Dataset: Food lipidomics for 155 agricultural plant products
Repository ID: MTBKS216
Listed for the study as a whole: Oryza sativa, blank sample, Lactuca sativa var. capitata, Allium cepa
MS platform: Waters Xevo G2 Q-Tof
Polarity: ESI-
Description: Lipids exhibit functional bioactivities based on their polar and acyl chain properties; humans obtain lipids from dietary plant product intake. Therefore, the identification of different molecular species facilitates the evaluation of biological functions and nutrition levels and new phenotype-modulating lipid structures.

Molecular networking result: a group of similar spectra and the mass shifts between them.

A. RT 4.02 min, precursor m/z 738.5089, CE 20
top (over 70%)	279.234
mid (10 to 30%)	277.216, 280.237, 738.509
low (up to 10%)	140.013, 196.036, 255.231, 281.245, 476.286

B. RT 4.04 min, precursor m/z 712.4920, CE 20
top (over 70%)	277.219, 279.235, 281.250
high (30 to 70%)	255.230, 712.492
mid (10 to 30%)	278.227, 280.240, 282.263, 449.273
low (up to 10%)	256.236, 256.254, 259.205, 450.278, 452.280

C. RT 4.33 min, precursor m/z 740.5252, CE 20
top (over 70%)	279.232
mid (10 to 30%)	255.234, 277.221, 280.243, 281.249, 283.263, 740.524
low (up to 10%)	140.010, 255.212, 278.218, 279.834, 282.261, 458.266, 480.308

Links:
A to C: +2.016, +H2
B to C: +28.033, +C2H4

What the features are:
A: Fragments are those of a phosphatidylethanolamine. Mass fits PE 18:2_18:2, C41H74NO8P, as [M-H]-. Double-bond positions are not determined.
C: [M-H]- of PE 18:1_18:2, C41H76NO8P (rule-based lipid annotation).
B: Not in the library, but it fragments like PE 36:4 offset by -26.0157 = -C2H2. Likely C39H72NO8P, observed as [M-H]-. The formula is firmer than the structure.
